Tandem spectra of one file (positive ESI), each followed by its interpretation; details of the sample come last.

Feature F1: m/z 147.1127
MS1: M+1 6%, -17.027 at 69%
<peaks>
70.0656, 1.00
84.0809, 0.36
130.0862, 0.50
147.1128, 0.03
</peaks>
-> The ion is C6H15N2O2+. Estimated probability 0.99. Retention time: 0.7 min. Energy setting: 30.
Fragment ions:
  m/z 70.0656 C4H8N+ (loss of C2H7NO2)
  m/z 84.0809 C5H10N+ (loss of CH5NO2)
  m/z 130.0862 C6H12NO2+ (loss of NH3)
  m/z 147.1128 C6H15N2O2+ (precursor)

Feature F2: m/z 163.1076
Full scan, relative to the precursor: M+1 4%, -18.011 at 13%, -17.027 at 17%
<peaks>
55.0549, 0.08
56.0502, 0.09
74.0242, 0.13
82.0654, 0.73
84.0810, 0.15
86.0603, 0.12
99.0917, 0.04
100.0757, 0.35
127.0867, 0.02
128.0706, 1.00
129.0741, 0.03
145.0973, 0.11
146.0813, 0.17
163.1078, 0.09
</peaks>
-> Level 2: 5-hydroxylysine | C6H14N2O3 | [M+H]+ | NCC(O)CCC(N)C(=O)O. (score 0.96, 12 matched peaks). Retention time: 0.7 min. Energy setting: 30.
Fragment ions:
  m/z 55.0549 C4H7+
  m/z 56.0502 C3H6N+
  m/z 74.0242 C2H4NO2+ (loss of C4H11NO)
  m/z 82.0654 C5H8N+ (loss of CH7NO3)
  m/z 84.0810 C5H10N+ (loss of CH5NO3)
  m/z 99.0917 C5H11N2+ (loss of CH2O2 + H2O)
  m/z 100.0757 C5H10NO+ (loss of CH5NO2)
  m/z 127.0867 C6H11N2O+ (loss of 2 H2O)
  m/z 128.0706 C6H10NO2+ (loss of H2O + NH3)
  m/z 145.0973 C6H13N2O2+ (loss of H2O)
  m/z 146.0813 C6H12NO3+ (loss of NH3)
  m/z 163.1078 C6H15N2O3+ (precursor)

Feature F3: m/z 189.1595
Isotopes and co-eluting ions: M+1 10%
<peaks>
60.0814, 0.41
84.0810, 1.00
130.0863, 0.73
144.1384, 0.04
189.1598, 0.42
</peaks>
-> Putatively Nepsilon,nepsilon,nepsilon-trimethyllysine (C9H20N2O2, [M+H]+): C(CCC[N+](C)(C)C)C(N)C(=O)[O-]. Retention time: 0.7 min. Energy setting: 30.
Fragment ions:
  m/z 60.0814 C3H10N+ protonated trimethylamine
  m/z 84.0810 C5H10N+
  m/z 130.0863 C6H12NO2+ (loss of C3H9N)
  m/z 144.1384 C8H18NO+ (loss of CH3NO)
  m/z 189.1598 C9H21N2O2+ (precursor)

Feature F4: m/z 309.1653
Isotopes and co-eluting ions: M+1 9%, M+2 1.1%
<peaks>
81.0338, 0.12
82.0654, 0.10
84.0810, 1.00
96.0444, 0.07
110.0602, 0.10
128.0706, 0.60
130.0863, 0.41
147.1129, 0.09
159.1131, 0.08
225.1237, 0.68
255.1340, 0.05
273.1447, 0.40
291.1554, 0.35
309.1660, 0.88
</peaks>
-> Level 2: fructosyl-lysine | C12H24N2O7 | [M+H]+ | NC(CCCCNCC(=O)C(O)C(O)C(O)CO)C(=O)O. Retention time: 0.7 min. Energy setting: 30.
Fragment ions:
  m/z 81.0338 C5H5O+
  m/z 82.0654 C5H8N+
  m/z 84.0810 C5H10N+
  m/z 96.0444 C5H6NO+
  m/z 110.0602 C6H8NO+
  m/z 128.0706 C6H10NO2+
  m/z 130.0863 C6H12NO2+ (piece *CCCCC(N)C(=O)O)
  m/z 147.1129 C6H15N2O2+ (piece *NCCCCC(N)C(=O)O)
  m/z 159.1131 C7H15N2O2+ (piece *CNCCCCC(N)C(=O)O)
  m/z 225.1237 C11H17N2O3+ (loss of CH8O4)
  m/z 255.1340 C12H19N2O4+ (loss of 3 H2O)
  m/z 273.1447 C12H21N2O5+ (loss of 2 H2O)
  m/z 291.1554 C12H23N2O6+ (loss of H2O)
  m/z 309.1660 C12H25N2O7+ (precursor)

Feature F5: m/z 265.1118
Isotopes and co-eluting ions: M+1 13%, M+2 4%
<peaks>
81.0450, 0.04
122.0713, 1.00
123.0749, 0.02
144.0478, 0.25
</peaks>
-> The ion is C12H17N4OS+. Class: Diazines. Estimated probability 1.00. Retention time: 0.7 min. Energy setting: 30.
Fragment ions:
  m/z 81.0450 C4H5N2+
  m/z 122.0713 C6H8N3+
  m/z 144.0478 C6H10NOS+

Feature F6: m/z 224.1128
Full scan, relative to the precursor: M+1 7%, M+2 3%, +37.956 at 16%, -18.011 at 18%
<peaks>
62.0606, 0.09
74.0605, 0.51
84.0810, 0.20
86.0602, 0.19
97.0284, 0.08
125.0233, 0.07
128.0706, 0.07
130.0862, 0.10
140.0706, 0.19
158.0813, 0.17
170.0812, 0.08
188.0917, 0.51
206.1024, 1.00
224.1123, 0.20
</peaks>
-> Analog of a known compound (CC(CO)NC(C=O)C(O)C(O)C(O)CO); mass difference -14.0157, -CH2. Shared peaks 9, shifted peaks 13. Likely C8H17NO6, observed as [M+H]+. Suggests one CH2 fewer (demethylated form or lower homolog). The scaffold is a hypothesis. Retention time: 0.8 min. Energy setting: 30.
Fragment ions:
  m/z 62.0606 C2H8NO+
  m/z 74.0605 C3H8NO+
  m/z 84.0810 C5H10N+
  m/z 86.0602 C4H8NO+
  m/z 97.0284 C5H5O2+
  m/z 128.0706 C6H10NO2+ (loss of C2H8O4)
  m/z 130.0862 C6H12NO2+ (loss of C2H6O4)
  m/z 140.0706 C7H10NO2+ (loss of CH8O4)
  m/z 158.0813 C7H12NO3+ (loss of CH6O3)
  m/z 170.0812 C8H12NO3+ (loss of 3 H2O)
  m/z 188.0917 C8H14NO4+ (loss of 2 H2O)
  m/z 206.1024 C8H16NO5+ (loss of H2O)
  m/z 224.1123 C8H18NO6+ (precursor)

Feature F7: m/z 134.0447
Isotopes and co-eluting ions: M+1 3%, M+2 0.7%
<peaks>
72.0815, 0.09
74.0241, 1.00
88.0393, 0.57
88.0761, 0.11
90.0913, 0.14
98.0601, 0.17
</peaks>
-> Aspartic acid, NC(CC(=O)O)C(=O)O; C4H7NO4, [M+H]+. No standard was run. Class: Carboxylic acids and derivatives. Estimated probability 0.90. Retention time: 0.8 min. Energy setting: 30.
Fragment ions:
  m/z 74.0241 C2H4NO2+ (loss of C2H4O2)
  m/z 88.0393 C3H6NO2+ (loss of CH2O2)
Possible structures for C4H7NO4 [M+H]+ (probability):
  0.90 Aspartic acid, NC(CC(=O)O)C(=O)O
  0.10 not listed

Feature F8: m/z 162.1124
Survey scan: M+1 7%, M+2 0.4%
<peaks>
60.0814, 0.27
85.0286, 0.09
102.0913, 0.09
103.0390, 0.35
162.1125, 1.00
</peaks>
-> The ion is C7H16NO3+. Estimated probability 1.00. Retention time: 0.8 min. Energy setting: 30.
Fragment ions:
  m/z 60.0814 C3H10N+
  m/z 85.0286 C4H5O2+ (loss of C3H11NO)
  m/z 102.0913 C5H12NO+ (loss of C2H4O2)
  m/z 103.0390 C4H7O3+ (loss of C3H9N)
  m/z 162.1125 C7H16NO3+ (precursor)

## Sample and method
Acquired on: Thermo Scientific Q Exactive Plus
MassIVE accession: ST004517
